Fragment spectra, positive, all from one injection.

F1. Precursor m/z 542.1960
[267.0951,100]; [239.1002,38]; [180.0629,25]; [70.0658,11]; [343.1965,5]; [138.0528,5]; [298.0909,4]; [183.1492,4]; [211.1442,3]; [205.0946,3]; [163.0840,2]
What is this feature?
Not annotated. Elutes at 5.1 min.

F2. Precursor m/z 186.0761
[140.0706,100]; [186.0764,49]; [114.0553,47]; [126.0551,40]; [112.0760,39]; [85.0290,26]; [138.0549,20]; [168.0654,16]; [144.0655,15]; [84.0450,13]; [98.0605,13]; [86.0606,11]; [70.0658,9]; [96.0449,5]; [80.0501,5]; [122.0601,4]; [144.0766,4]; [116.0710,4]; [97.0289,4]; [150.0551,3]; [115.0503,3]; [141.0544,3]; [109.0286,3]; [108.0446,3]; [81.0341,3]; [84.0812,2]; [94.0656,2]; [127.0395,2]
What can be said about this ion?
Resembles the [M+H-H2O]+ spectrum of Monomethyl glutaric acid (COC(=O)CCCC(=O)O, m/z 129.0546); the precursor differs by +C2H3NO. That gives C8H12NO4+. The formula is firmer than the structure. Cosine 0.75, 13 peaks. Elutes at 4.9 min.
Peaks: m/z 186.0764 C8H12NO4+ precursor | m/z 168.0654 C8H10NO3+ (loss of H2O) | m/z 140.0706 C7H10NO2+ (loss of CH2O2) | m/z 138.0549 C7H8NO2+ (loss of CH4O2) | m/z 126.0551 C6H8NO2+ (loss of C2H4O2) | m/z 122.0601 C7H8NO+ (loss of CH2O2 + H2O) | m/z 114.0553 C5H8NO2+ (loss of C3H4O2) | m/z 112.0760 C6H10NO+ (loss of C2H2O3) | m/z 85.0290 C4H5O2+ | m/z 81.0341 C5H5O+

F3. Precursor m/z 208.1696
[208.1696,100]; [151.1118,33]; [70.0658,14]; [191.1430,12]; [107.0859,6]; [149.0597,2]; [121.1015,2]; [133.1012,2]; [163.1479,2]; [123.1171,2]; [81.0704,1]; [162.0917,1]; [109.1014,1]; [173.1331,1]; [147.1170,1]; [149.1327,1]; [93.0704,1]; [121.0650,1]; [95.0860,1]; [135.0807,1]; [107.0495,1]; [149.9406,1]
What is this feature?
Ion C13H22NO+, likely [M+H]+ of C13H21NO; structure open. Elutes at 4.9 min.
Peaks: m/z 208.1696 C13H22NO+ precursor | m/z 191.1430 C13H19O+ (loss of NH3) | m/z 163.1479 C12H19+ (loss of CH3NO) | m/z 151.1118 C10H15O+ (loss of C3H7N) | m/z 133.1012 C10H13+ (loss of C3H9NO) | m/z 123.1171 C9H15+ (loss of C4H7NO) | m/z 121.1015 C9H13+ (loss of C4H9NO) | m/z 107.0859 C8H11+ | m/z 70.0658 C4H8N+

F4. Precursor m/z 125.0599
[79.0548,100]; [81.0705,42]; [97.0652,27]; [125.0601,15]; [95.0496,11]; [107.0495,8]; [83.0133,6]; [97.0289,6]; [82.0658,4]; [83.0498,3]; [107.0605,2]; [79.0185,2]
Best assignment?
Ion formula C7H9O2+; adduct and structure open. Elutes at 4.9 min.
Peaks: m/z 125.0601 C7H9O2+ precursor | m/z 107.0495 C7H7O+ (loss of H2O) | m/z 97.0652 C6H9O+ (loss of CO) | m/z 97.0289 C5H5O2+ (loss of C2H4) | m/z 95.0496 C6H7O+ (loss of CH2O) | m/z 83.0133 C4H3O2+ (loss of C3H6) | m/z 81.0705 C6H9+ (loss of CO2) | m/z 79.0548 C6H7+ (loss of CH2O2)

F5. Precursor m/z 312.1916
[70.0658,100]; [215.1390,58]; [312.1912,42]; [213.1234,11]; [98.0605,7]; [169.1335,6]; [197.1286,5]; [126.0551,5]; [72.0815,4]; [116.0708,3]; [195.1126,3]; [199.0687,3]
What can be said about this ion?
Ion C15H26N3O4+, likely [M+H]+ of C15H25N3O4; structure open. Likely class: Polypeptides. Elutes at 4.9 min.
Peaks: m/z 312.1912 C15H26N3O4+ precursor | m/z 215.1390 C10H19N2O3+ (loss of C5H7NO) | m/z 213.1234 C10H17N2O3+ (loss of C5H9NO) | m/z 197.1286 C10H17N2O2+ | m/z 169.1335 C9H17N2O+ | m/z 126.0551 C6H8NO2+ | m/z 98.0605 C5H8NO+ | m/z 70.0658 C4H8N+
Chance of each structure for C15H25N3O4 [M+H]+: Pro-Pro-Val, CC(C)C(NC(=O)C1CCCN1C(=O)C1CCCN1)C(=O)O (39%) | Val-pro-pro, CC(C)C(N)C(=O)N1CCCC1C(=O)N1CCCC1C(=O)O (11%) | Pro-Val-Pro, CC(C)C(NC(=O)C1CCCN1)C(=O)N1CCCC1C(=O)O (7%) | none of these (43%)

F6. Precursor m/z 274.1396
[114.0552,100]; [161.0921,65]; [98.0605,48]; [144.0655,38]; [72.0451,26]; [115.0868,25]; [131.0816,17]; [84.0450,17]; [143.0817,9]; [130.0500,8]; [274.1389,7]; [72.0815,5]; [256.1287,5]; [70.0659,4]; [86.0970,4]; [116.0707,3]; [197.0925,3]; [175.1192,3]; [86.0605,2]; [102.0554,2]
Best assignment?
Ion C11H20N3O5+, likely [M+H]+ of C11H19N3O5; structure open. Elutes at 4.9 min.
Peaks: m/z 274.1389 C11H20N3O5+ precursor | m/z 256.1287 C11H18N3O4+ (loss of H2O) | m/z 161.0921 C6H13N2O3+ | m/z 144.0655 C6H10NO3+ | m/z 143.0817 C6H11N2O2+ | m/z 131.0816 C5H11N2O2+ | m/z 130.0500 C5H8NO3+ | m/z 115.0868 C5H11N2O+ | m/z 114.0552 C5H8NO2+ | m/z 98.0605 C5H8NO+ | m/z 84.0450 C4H6NO+ | m/z 72.0815 C4H10N+ | m/z 72.0451 C3H6NO+ | m/z 70.0659 C4H8N+
Chance of each structure for C11H19N3O5 [M+H]+: CNC(=O)CCC(NC(=O)CCNC(C)=O)C(=O)O (in silico) (13%) | CC(=O)NC(C)C(=O)NC(C)C(=O)NC(C)C(=O)O (12%) | none of these (75%)

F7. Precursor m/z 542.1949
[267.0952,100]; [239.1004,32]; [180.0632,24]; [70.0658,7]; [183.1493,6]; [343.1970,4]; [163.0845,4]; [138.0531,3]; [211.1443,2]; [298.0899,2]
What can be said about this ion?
Unknown. Elutes at 5.1 min.

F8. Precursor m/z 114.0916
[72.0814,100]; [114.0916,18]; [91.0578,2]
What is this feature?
Ion formula C6H12NO+; adduct and structure open. Elutes at 4.8 min.
Peaks: m/z 114.0916 C6H12NO+ precursor | m/z 72.0814 C4H10N+ (loss of C2H2O)
Chance of each structure for C6H11NO [M+H]+: N-cyclopropyl-N-methylacetamide, CC(=O)N(C)C1CC1 (28%) | 1-(2,2-dimethylaziridin-1-yl)ethanone, CC(=O)N1CC1(C)C (8%) | N-acetylpyrrolidine, CC(=O)N1CCCC1 (5%) | none of these (59%)

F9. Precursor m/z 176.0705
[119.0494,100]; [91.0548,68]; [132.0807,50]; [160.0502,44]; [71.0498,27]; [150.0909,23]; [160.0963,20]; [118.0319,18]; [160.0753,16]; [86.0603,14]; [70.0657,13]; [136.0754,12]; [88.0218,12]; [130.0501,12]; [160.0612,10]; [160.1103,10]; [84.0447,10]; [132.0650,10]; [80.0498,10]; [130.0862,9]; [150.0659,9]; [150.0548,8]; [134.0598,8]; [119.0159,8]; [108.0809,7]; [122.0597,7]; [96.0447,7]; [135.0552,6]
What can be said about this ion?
Ion formula C10H10NO2+; adduct and structure open. Elutes at 5.2 min.
Peaks: m/z 150.0548 C8H8NO2+ (loss of C2H2) | m/z 134.0598 C8H8NO+ (loss of C2H2O) | m/z 132.0807 C9H10N+ (loss of CO2) | m/z 122.0597 C7H8NO+ (loss of C3H2O) | m/z 119.0494 C8H7O+ (loss of C2H3NO) | m/z 96.0447 C5H6NO+ (loss of C5H4O) | m/z 91.0548 C7H7+ (loss of C3H3NO2) | m/z 84.0447 C4H6NO+ (loss of C6H4O) | m/z 80.0498 C5H6N+ (loss of C5H4O2) | m/z 71.0498 C4H7O+

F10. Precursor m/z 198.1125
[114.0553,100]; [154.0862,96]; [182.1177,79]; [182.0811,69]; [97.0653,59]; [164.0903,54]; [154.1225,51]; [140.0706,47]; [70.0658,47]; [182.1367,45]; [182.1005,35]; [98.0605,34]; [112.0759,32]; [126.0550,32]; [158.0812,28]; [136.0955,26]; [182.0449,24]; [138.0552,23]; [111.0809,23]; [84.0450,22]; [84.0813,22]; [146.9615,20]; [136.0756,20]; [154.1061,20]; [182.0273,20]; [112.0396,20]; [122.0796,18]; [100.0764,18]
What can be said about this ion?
Ion formula C10H16NO3+; adduct and structure open. Elutes at 5.6 min.
Peaks: m/z 182.0811 C9H12NO3+ (loss of CH4) | m/z 158.0812 C7H12NO3+ (loss of C3H4) | m/z 154.1225 C9H16NO+ (loss of CO2) | m/z 154.0862 C8H12NO2+ (loss of C2H4O) | m/z 140.0706 C7H10NO2+ (loss of C3H6O) | m/z 138.0552 C7H8NO2+ (loss of C3H8O) | m/z 136.0756 C8H10NO+ (loss of C2H6O2) | m/z 126.0550 C6H8NO2+ (loss of C4H8O) | m/z 114.0553 C5H8NO2+ (loss of C5H8O) | m/z 112.0759 C6H10NO+ (loss of C4H6O2) | m/z 112.0396 C5H6NO2+ (loss of C5H10O) | m/z 111.0809 C7H11O+ (loss of C3H5NO2) | m/z 100.0764 C5H10NO+ (loss of C5H6O2) | m/z 98.0605 C5H8NO+ | m/z 97.0653 C6H9O+ | m/z 84.0813 C5H10N+ | m/z 84.0450 C4H6NO+ | m/z 70.0658 C4H8N+

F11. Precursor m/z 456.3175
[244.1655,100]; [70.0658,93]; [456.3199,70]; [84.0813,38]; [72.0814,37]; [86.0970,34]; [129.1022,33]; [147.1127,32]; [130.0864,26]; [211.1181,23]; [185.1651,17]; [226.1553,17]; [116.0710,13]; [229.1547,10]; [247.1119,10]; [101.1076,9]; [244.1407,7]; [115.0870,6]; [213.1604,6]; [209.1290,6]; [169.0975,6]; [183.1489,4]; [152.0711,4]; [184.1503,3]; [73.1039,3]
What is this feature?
Ion formula C22H42N5O5+; adduct and structure open. Likely class: Polypeptides. Elutes at 5.0 min.
Peaks: m/z 456.3199 C22H42N5O5+ precursor | m/z 247.1119 C18H15O+ | m/z 244.1655 C11H22N3O3+ | m/z 244.1407 C9H18N5O3+ | m/z 229.1547 C11H21N2O3+ | m/z 226.1553 C11H20N3O2+ | m/z 213.1604 C11H21N2O2+ | m/z 209.1290 C11H17N2O2+ | m/z 185.1651 C10H21N2O+ | m/z 183.1489 C10H19N2O+ | m/z 169.0975 C8H13N2O2+ | m/z 147.1127 C6H15N2O2+ | m/z 130.0864 C6H12NO2+ | m/z 129.1022 C6H13N2O+ | m/z 116.0710 C5H10NO2+ | m/z 115.0870 C5H11N2O+ | m/z 101.1076 C5H13N2+ | m/z 86.0970 C5H12N+ | m/z 84.0813 C5H10N+ | m/z 72.0814 C4H10N+ | m/z 70.0658 C4H8N+

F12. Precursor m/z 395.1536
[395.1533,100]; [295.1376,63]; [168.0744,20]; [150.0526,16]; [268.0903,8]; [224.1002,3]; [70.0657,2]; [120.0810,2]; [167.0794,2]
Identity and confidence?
Ion C15H24N4NaO7+, likely [M+Na]+ of C15H24N4O7; structure open. Elutes at 4.9 min.
Peaks: m/z 395.1533 C15H24N4NaO7+ precursor | m/z 295.1376 C11H20N4NaO4+ | m/z 268.0903 C9H15N3NaO5+ | m/z 224.1002 C8H15N3NaO3+ | m/z 168.0744 C5H11N3NaO2+ | m/z 150.0526 C6H9NNaO2+

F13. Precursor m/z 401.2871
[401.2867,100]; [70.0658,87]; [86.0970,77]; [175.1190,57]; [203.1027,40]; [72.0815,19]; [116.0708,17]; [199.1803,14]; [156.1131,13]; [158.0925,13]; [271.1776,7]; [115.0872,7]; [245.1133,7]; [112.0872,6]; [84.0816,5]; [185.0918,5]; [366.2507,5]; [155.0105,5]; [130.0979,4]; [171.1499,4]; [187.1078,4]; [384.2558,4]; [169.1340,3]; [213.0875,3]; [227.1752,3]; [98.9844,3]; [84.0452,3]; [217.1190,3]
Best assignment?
[M+H]+ of C18H36N6O4: isoleucylleucylarginine, CCC(C)C(N)C(=O)NC(CC(C)C)C(=O)NC(CCCN=C(N)N)C(=O)O, or an isomer much like it. Likely class: Polypeptides. Elutes at 4.9 min.
Peaks: m/z 401.2867 C18H37N6O4+ precursor | m/z 366.2507 C18H32N5O3+ (loss of H2O + NH3) | m/z 271.1776 C12H23N4O3+ | m/z 203.1027 C8H15N2O4+ | m/z 199.1803 C11H23N2O+ | m/z 187.1078 C8H15N2O3+ | m/z 185.0918 C8H13N2O3+ | m/z 175.1190 C6H15N4O2+ | m/z 171.1499 C9H19N2O+ | m/z 158.0925 C6H12N3O2+ | m/z 156.1131 C7H14N3O+ | m/z 130.0979 C5H12N3O+ | m/z 116.0708 C5H10NO2+ | m/z 115.0872 C5H11N2O+ | m/z 112.0872 C5H10N3+ | m/z 86.0970 C5H12N+ | m/z 84.0816 C5H10N+ | m/z 72.0815 C4H10N+ | m/z 70.0658 C4H8N+
Chance of each structure for C18H36N6O4 [M+H]+: leucylleucylarginine, CC(C)CC(N)C(=O)NC(CC(C)C)C(=O)NC(CCCN=C(N)N)C(=O)O (30%) | isoleucylleucylarginine, CCC(C)C(N)C(=O)NC(CC(C)C)C(=O)NC(CCCN=C(N)N)C(=O)O (4%) | leucylisoleucylarginine, CCC(C)C(NC(=O)C(N)CC(C)C)C(=O)NC(CCCN=C(N)N)C(=O)O (3%) | none of these (63%)

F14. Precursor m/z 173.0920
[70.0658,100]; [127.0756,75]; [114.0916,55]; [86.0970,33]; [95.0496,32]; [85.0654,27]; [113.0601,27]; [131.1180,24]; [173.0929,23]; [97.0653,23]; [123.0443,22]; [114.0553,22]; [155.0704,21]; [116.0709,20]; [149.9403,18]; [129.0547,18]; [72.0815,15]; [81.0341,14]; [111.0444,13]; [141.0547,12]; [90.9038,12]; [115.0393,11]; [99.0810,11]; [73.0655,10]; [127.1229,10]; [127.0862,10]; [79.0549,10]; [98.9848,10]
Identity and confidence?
Ion formula C7H13N2O3+; adduct and structure open. Likely class: Carboxylic acids and derivatives. Elutes at 5.0 min.
Peaks: m/z 173.0929 C7H13N2O3+ precursor | m/z 129.0547 C6H9O3+ (loss of CH4N2) | m/z 127.0862 C6H11N2O+ (loss of CH2O2) | m/z 116.0709 C5H10NO2+ (loss of C2H3NO) | m/z 115.0393 C5H7O3+ (loss of C2H6N2) | m/z 114.0916 C6H12NO+ (loss of CHNO2) | m/z 114.0553 C5H8NO2+ (loss of C2H5NO) | m/z 113.0601 C6H9O2+ (loss of CH4N2O) | m/z 111.0444 C6H7O2+ (loss of CH6N2O) | m/z 99.0810 C6H11O+ (loss of CH2N2O2) | m/z 97.0653 C6H9O+ (loss of CH4N2O2) | m/z 95.0496 C6H7O+ (loss of CH6N2O2) | m/z 86.0970 C5H12N+ (loss of C2HNO3) | m/z 85.0654 C5H9O+ (loss of C2H4N2O2) | m/z 81.0341 C5H5O+ (loss of C2H8N2O2) | m/z 79.0549 C6H7+ (loss of CH6N2O3) | m/z 73.0655 C4H9O+ | m/z 72.0815 C4H10N+ | m/z 70.0658 C4H8N+

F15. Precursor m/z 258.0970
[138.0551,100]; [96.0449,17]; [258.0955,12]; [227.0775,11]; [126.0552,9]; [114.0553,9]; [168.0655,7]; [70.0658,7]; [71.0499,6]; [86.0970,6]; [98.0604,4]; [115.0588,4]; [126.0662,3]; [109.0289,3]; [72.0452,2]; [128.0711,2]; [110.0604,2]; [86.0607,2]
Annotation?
Ion formula C11H16NO6+; adduct and structure open. Elutes at 4.7 min.
Peaks: m/z 258.0955 C11H16NO6+ precursor | m/z 168.0655 C8H10NO3+ (loss of C3H6O3) | m/z 138.0551 C7H8NO2+ | m/z 126.0552 C6H8NO2+ | m/z 114.0553 C5H8NO2+ | m/z 98.0604 C5H8NO+ | m/z 96.0449 C5H6NO+ | m/z 86.0970 C5H12N+ | m/z 71.0499 C4H7O+ | m/z 70.0658 C4H8N+
Chance of each structure for C11H17NO7 [M+H-H2O]+: C=CC(=O)N(C(C)=O)C1C(O)OC(CO)C(O)C1O (25%) | CC(O)=NC1C2OCC(O2)C(O)C1OC(C)C(=O)O (3%) | none of these (72%)

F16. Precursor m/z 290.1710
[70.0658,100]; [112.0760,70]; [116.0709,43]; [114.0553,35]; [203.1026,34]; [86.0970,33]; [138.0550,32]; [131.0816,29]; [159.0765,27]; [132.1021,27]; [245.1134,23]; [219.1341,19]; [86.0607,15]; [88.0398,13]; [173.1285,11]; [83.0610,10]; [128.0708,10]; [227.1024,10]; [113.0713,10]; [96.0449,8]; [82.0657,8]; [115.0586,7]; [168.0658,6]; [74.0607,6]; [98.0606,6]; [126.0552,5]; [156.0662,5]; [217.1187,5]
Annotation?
Ion formula probably C12H24N3O5+. Elutes at 5.6 min.
Peaks: m/z 245.1134 C10H17N2O5+ (loss of C2H7N) | m/z 227.1024 C10H15N2O4+ (loss of C2H9NO) | m/z 219.1341 C9H19N2O4+ (loss of C3H5NO) | m/z 217.1187 C9H17N2O4+ (loss of C3H7NO) | m/z 203.1026 C8H15N2O4+ (loss of C4H9NO) | m/z 173.1285 C8H17N2O2+ | m/z 159.0765 C6H11N2O3+ | m/z 156.0662 C7H10NO3+ | m/z 138.0550 C7H8NO2+ | m/z 132.1021 C6H14NO2+ | m/z 131.0816 C5H11N2O2+ | m/z 128.0708 C6H10NO2+ | m/z 126.0552 C6H8NO2+ | m/z 116.0709 C5H10NO2+ | m/z 114.0553 C5H8NO2+ | m/z 113.0713 C5H9N2O+ | m/z 112.0760 C6H10NO+ | m/z 98.0606 C5H8NO+ | m/z 96.0449 C5H6NO+ | m/z 88.0398 C3H6NO2+ | m/z 86.0970 C5H12N+ | m/z 86.0607 C4H8NO+ | m/z 83.0610 C4H7N2+ | m/z 82.0657 C5H8N+ | m/z 74.0607 C3H8NO+ | m/z 70.0658 C4H8N+

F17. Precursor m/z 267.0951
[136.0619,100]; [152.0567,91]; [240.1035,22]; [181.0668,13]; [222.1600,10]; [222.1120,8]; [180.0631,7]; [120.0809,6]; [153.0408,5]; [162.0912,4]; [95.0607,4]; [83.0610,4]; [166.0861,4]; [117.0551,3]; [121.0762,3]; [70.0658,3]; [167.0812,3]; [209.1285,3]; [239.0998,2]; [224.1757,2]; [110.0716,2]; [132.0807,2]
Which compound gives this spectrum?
Ion C10H16N2NaO5+, likely [M+Na]+ of C10H16N2O5; structure open. Likely class: Carboxylic acids and derivatives. Another ion of the same compound would help confirm this. Elutes at 4.6 min.
Peaks: m/z 180.0631 C7H11NNaO3+ (loss of C3H5NO2) | m/z 120.0809 C8H10N+ | m/z 95.0607 C5H7N2+ | m/z 83.0610 C4H7N2+

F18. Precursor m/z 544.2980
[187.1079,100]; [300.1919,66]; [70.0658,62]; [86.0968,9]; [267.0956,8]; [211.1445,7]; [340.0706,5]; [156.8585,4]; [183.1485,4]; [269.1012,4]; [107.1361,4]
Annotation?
Ion C24H42N5O9+, likely [M+H]+ of C24H41N5O9; structure open. Elutes at 5.1 min.
Peaks: m/z 300.1919 C14H26N3O4+ | m/z 211.1445 C11H19N2O2+ | m/z 187.1079 C8H15N2O3+ | m/z 86.0968 C5H12N+ | m/z 70.0658 C4H8N+

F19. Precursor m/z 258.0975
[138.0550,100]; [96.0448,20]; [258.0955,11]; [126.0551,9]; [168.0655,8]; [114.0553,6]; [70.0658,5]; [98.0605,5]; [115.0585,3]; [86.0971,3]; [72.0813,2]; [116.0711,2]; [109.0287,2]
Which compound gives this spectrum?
Ion formula C11H16NO6+; adduct and structure open. Elutes at 5.1 min.
Peaks: m/z 258.0955 C11H16NO6+ precursor | m/z 168.0655 C8H10NO3+ (loss of C3H6O3) | m/z 138.0550 C7H8NO2+ | m/z 126.0551 C6H8NO2+ | m/z 114.0553 C5H8NO2+ | m/z 98.0605 C5H8NO+ | m/z 96.0448 C5H6NO+ | m/z 70.0658 C4H8N+
Chance of each structure for C11H17NO7 [M+H-H2O]+: C=CC(=O)N(C(C)=O)C1C(O)OC(CO)C(O)C1O (25%) | CC(O)=NC1C2OCC(O2)C(O)C1OC(C)C(=O)O (3%) | none of these (72%)

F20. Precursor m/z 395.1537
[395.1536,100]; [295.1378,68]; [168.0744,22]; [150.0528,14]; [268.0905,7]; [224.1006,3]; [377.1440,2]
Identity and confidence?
Ion C15H24N4NaO7+, likely [M+Na]+ of C15H24N4O7; structure open. Elutes at 5.4 min.
Peaks: m/z 395.1536 C15H24N4NaO7+ precursor | m/z 295.1378 C11H20N4NaO4+ | m/z 268.0905 C9H15N3NaO5+ | m/z 224.1006 C8H15N3NaO3+ | m/z 168.0744 C5H11N3NaO2+ | m/z 150.0528 C6H9NNaO2+

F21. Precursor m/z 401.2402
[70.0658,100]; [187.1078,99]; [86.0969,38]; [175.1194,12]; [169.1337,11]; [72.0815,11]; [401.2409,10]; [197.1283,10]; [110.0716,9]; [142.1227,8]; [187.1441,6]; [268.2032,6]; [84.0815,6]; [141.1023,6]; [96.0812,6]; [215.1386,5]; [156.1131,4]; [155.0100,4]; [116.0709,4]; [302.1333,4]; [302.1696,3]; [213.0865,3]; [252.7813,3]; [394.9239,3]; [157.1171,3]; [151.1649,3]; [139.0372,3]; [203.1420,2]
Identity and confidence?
Ion C18H33N4O6+, likely [M+H]+ of C18H32N4O6; structure open. Likely class: Polypeptides. Elutes at 5.4 min.
Peaks: m/z 401.2409 C18H33N4O6+ precursor | m/z 268.2032 C14H26N3O2+ | m/z 215.1386 C10H19N2O3+ | m/z 197.1283 C10H17N2O2+ | m/z 187.1441 C9H19N2O2+ | m/z 187.1078 C8H15N2O3+ | m/z 175.1194 C6H15N4O2+ | m/z 169.1337 C9H17N2O+ | m/z 156.1131 C7H14N3O+ | m/z 142.1227 C8H16NO+ | m/z 141.1023 C7H13N2O+ | m/z 110.0716 C5H8N3+ | m/z 96.0812 C6H10N+ | m/z 86.0969 C5H12N+ | m/z 84.0815 C5H10N+ | m/z 72.0815 C4H10N+ | m/z 70.0658 C4H8N+
Chance of each structure for C18H32N4O6 [M+H]+: CC(C)CC(N)C(=O)NC(C(=O)N1CCCC1C(=O)NC(C)C(=O)O)C(C)O (in silico) (7%) | CCC(C)C(N)C(=O)NC(C(=O)N1CCCC1C(=O)NC(C)C(=O)O)C(C)O (in silico) (3%) | none of these (90%)

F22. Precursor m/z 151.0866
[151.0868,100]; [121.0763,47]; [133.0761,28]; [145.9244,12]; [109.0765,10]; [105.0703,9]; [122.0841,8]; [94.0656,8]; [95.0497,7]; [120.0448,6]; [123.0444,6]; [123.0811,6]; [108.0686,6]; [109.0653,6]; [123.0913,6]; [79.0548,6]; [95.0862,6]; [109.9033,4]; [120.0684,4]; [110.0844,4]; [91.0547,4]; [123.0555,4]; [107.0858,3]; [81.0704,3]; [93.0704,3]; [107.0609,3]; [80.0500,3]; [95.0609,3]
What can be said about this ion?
Ion formula C8H11N2O+; adduct and structure open. Elutes at 5.3 min.
Peaks: m/z 151.0868 C8H11N2O+ precursor | m/z 133.0761 C8H9N2+ (loss of H2O) | m/z 123.0913 C7H11N2+ (loss of CO) | m/z 123.0555 C6H7N2O+ (loss of C2H4) | m/z 122.0841 C7H10N2+• | m/z 121.0763 C7H9N2+ (loss of CH2O) | m/z 120.0448 C7H6NO+ (loss of CH5N) | m/z 109.0765 C6H9N2+ (loss of C2H2O) | m/z 109.0653 C7H9O+ (loss of CH2N2) | m/z 108.0686 C6H8N2+• | m/z 107.0609 C6H7N2+ (loss of C2H4O) | m/z 95.0862 C7H11+ (loss of CN2O) | m/z 95.0609 C5H7N2+ (loss of C3H4O) | m/z 95.0497 C6H7O+ (loss of C2H4N2) | m/z 94.0656 C6H8N+ (loss of C2H3NO) | m/z 93.0704 C7H9+ (loss of CH2N2O) | m/z 91.0547 C7H7+ (loss of CH4N2O) | m/z 81.0704 C6H9+ (loss of C2H2N2O) | m/z 80.0500 C5H6N+ (loss of C3H5NO) | m/z 79.0548 C6H7+ (loss of C2H4N2O)

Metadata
Organism or sample type: Streptomyces clavuligerus
Acquired on: Q Exactive
Study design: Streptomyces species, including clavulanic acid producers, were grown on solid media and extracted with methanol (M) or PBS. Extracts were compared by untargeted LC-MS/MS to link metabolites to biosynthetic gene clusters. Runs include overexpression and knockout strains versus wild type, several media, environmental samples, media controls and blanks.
Genotype: nocE overexpression
Extract: methanol
Project: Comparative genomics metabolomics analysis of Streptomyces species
